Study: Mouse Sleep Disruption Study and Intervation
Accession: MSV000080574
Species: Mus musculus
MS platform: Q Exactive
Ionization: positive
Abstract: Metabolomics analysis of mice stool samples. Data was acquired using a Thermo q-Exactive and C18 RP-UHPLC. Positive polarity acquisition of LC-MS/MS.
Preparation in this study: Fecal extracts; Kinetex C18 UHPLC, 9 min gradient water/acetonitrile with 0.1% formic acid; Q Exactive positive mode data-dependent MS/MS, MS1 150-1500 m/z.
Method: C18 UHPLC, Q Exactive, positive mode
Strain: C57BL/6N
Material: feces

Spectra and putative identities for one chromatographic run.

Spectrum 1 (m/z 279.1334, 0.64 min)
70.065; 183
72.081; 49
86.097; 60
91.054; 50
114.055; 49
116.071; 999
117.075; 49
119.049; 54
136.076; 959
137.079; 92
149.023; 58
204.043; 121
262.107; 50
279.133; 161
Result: Neutral formula C14H18N2O4 ([M+H]+); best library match tyrosyl-proline, SMILES NC(Cc1ccc(O)cc1)C(=O)N1CCCC1C(=O)O. Stereochemistry is not determined.
Assigned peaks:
279.133: C14H19N2O4+ precursor
262.107: C14H16NO4+ loss of NH3
149.023: C8H5O3+ loss of C6H14N2O
136.076: C8H10NO+ tyrosine immonium
119.049: C8H7O+ loss of C6H12N2O3
116.071: C5H10NO2+ (*N1CCCC1C(=O)O)
114.055: C5H8NO2+ (*N1CCCC1C(=O)O)
91.054: C7H7+ benzyl/tropylium
86.097: C5H12N+ loss of C9H7NO4
72.081: C4H10N+
70.065: C4H8N+ pyrrolinium (proline/pyrrolidine immonium)

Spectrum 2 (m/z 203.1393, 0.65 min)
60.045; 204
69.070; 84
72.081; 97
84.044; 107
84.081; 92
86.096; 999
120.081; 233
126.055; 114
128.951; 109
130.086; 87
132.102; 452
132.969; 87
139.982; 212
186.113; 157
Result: Ion C9H19N2O3+, likely [M+H]+ of C9H18N2O3; structure open. Class: Carboxylic acids and derivatives.
Candidates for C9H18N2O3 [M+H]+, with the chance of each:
Ala-Ile, CCC(C)C(NC(=O)C(C)N)C(=O)O (0.13)
Ala-Leu, CC(C)CC(NC(=O)C(C)N)C(=O)O (0.04)
other (0.83)
Assigned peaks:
186.113: C9H16NO3+ loss of NH3
132.102: C6H14NO2+ loss of C3H5NO
130.086: C6H12NO2+ loss of C3H7NO
126.055: C6H8NO2+ loss of C3H11NO
120.081: C8H10N+ loss of CH9NO3
86.096: C5H12N+ loss of C4H7NO3
84.081: C5H10N+ loss of C4H9NO3
84.044: C4H6NO+ loss of C5H13NO2
72.081: C4H10N+ loss of C5H9NO3
69.070: C5H9+ loss of C4H10N2O3
60.045: C2H6NO+ loss of C7H13NO2

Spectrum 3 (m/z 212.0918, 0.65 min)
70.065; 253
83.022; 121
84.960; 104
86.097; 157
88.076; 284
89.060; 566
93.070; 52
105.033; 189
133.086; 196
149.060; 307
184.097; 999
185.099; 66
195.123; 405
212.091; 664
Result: The ion is C10H14NO4+.
Assigned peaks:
212.091: C10H14NO4+ precursor
184.097: C9H14NO3+ loss of CO
149.060: C9H9O2+ loss of CH5NO2
105.033: C7H5O+ loss of C3H9NO3
93.070: C7H9+ loss of C3H5NO4
89.060: C4H9O2+ loss of C6H5NO2

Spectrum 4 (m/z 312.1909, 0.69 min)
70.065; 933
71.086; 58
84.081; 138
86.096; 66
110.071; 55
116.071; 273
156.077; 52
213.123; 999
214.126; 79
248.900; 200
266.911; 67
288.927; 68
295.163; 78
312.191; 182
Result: Ion C15H26N3O4+, likely [M+H]+ of C15H25N3O4; structure open.
Candidates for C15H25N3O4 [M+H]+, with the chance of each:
NCCCCC(=O)N1CCCC1C(=O)N1CCCC1C(=O)O (in silico) (0.16)
Val-pro-pro, CC(C)C(N)C(=O)N1CCCC1C(=O)N1CCCC1C(=O)O (0.08)
other (0.76)
Assigned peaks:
312.191: C15H26N3O4+ precursor
213.123: C10H17N2O3+ loss of C5H9NO
156.077: C6H10N3O2+ loss of C9H16O2
116.071: C5H10NO2+ loss of C10H16N2O2
110.071: C5H8N3+
86.096: C5H12N+
84.081: C5H10N+
71.086: C5H11+
70.065: C4H8N+

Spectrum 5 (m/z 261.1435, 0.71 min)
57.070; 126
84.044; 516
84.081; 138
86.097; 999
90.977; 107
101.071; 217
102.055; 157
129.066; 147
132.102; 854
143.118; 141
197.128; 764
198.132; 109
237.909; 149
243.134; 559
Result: Ion C11H21N2O5+, likely [M+H]+ of C11H20N2O5; structure open. Class: Carboxylic acids and derivatives.
Candidates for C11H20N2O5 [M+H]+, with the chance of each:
Glu-Leu, CC(C)CC(NC(=O)C(N)CCC(=O)O)C(=O)O (0.19)
glutamylisoleucine, CCC(C)C(NC(=O)C(N)CCC(=O)O)C(=O)O (0.10)
other (0.71)
Assigned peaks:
243.134: C11H19N2O4+ loss of H2O
197.128: C10H17N2O2+ loss of CH2O2 + H2O
143.118: C7H15N2O+ loss of C4H6O4
132.102: C6H14NO2+ loss of C5H7NO3
129.066: C5H9N2O2+ loss of C6H12O3
102.055: C4H8NO2+ loss of C7H13NO3
101.071: C4H9N2O+ loss of C7H12O4
86.097: C5H12N+ loss of C6H9NO5
84.081: C5H10N+ loss of C6H11NO5
84.044: C4H6NO+ loss of C7H15NO4
57.070: C4H9+

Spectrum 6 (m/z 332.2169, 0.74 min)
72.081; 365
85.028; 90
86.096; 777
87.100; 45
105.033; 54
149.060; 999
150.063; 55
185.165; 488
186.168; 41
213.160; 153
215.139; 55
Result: Ion C15H30N3O5+, likely [M+H]+ of C15H29N3O5; structure open.
Assigned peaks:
215.139: C10H19N2O3+ loss of C5H11NO2
213.160: C11H21N2O2+ loss of C4H9NO3
185.165: C10H21N2O+ loss of C5H9NO4
149.060: C9H9O2+ loss of C6H21N3O3
105.033: C7H5O+
86.096: C5H12N+
85.028: C4H5O2+
72.081: C4H10N+

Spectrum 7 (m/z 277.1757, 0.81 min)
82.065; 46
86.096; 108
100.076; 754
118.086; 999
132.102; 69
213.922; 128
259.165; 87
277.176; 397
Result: Ion C12H25N2O5+, likely [M+H]+ of C12H24N2O5; structure open.
Assigned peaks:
277.176: C12H25N2O5+ precursor
259.165: C12H23N2O4+ loss of H2O
132.102: C6H14NO2+ loss of C6H11NO3
118.086: C5H12NO2+ loss of C7H13NO3
100.076: C5H10NO+ loss of C7H15NO4
86.096: C5H12N+ loss of C7H13NO5
82.065: C5H8N+ loss of C7H17NO5

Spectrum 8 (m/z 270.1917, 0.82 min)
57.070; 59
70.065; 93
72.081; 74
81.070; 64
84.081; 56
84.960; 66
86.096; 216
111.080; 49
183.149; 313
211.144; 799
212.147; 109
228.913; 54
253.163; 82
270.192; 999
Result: Ion C12H24N5O2+, likely [M+H]+ of C12H23N5O2; structure open.
Candidates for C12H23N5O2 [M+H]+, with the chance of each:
cyclo(L-Leu-Arg), CC(C)CC1NC(=O)C(CCCNC(=N)N)NC1=O (0.48)
CCC(C)C1NC(=O)C(CCCNC(=N)N)NC1=O (in silico) (0.05)
other (0.47)
Assigned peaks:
270.192: C12H24N5O2+ precursor
211.144: C11H19N2O2+ loss of CH5N3
183.149: C10H19N2O+ loss of C2H5N3O
111.080: C7H11O+ loss of C5H13N5O
86.096: C5H12N+ loss of C7H12N4O2
84.081: C5H10N+ loss of C7H14N4O2
81.070: C6H9+ loss of C6H15N5O2
72.081: C4H10N+ loss of C8H14N4O2
70.065: C4H8N+
57.070: C4H9+

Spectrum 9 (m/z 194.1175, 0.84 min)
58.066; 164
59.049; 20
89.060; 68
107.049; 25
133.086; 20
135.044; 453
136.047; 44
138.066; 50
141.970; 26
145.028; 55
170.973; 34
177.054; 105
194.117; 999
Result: The ion is C11H16NO2+.
Candidates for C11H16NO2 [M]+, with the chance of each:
(4-carboxyphenyl)methyl-trimethylazanium, C[N+](C)(C)Cc1ccc(C(=O)O)cc1 (0.15)
other (0.85)
Assigned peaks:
194.117: C11H16NO2+ precursor
135.044: C8H7O2+ loss of C3H9N
107.049: C7H7O+ loss of C4H9NO
59.049: C3H7O+ loss of C8H9NO
58.066: C3H8N+ loss of C8H8O2

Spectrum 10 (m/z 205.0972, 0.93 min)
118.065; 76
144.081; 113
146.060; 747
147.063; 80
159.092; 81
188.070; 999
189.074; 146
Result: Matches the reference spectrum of Tryptophan. Formula C11H12N2O2, ion [M+H]+, structure c1cccc2c(CC(N)C(=O)O)c[nH]c12. Ambiguous: O=C(O)CNCc1c[nH]c2ccccc12 fits too.
Assigned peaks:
188.070: C11H10NO2+ loss of NH3
159.092: C10H11N2+ loss of CH2O2
146.060: C9H8NO+ loss of C2H5NO
144.081: C10H10N+ loss of CH3NO2
118.065: C8H8N+ loss of C3H5NO2

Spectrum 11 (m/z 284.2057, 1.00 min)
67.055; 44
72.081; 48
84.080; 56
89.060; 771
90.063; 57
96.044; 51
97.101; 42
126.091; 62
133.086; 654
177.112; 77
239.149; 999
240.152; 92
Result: Ion C12H30NO6+, likely [M+NH4]+ of C12H26O6; structure open. Class: Organooxygen compounds.
Candidates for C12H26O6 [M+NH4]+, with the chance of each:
3,6,9,12,15-Pentaoxaheptadecan-1-ol, CCOCCOCCOCCOCCOCCO (0.54)
other (0.46)
Assigned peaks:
239.149: C10H23O6+ loss of C2H7N
133.086: C6H13O3+ loss of C6H17NO3
97.101: C7H13+ loss of C5H17NO6
89.060: C4H9O2+ loss of C8H21NO4
67.055: C5H7+

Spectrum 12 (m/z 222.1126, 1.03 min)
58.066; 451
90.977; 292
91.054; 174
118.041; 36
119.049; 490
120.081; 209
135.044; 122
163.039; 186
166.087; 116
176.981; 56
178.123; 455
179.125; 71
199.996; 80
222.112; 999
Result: The ion is C12H16NO3+.
Candidates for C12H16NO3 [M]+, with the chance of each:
C[N+](C)(C)CC(=O)c1ccc(C(=O)O)cc1 (in silico) (0.09)
C[N+](C)(C)C(C(=O)O)C(=O)c1ccccc1 (in silico) (0.07)
other (0.84)
Assigned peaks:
222.112: C12H16NO3+ precursor
178.123: C11H16NO+ loss of CO2
166.087: C9H12NO2+ loss of C3H4O
163.039: C9H7O3+ loss of C3H9N
135.044: C8H7O2+ loss of C4H9NO
120.081: C8H10N+ loss of C4H6O3
119.049: C8H7O+ loss of C4H9NO2
91.054: C7H7+ loss of C5H9NO3
58.066: C3H8N+ loss of C9H8O3
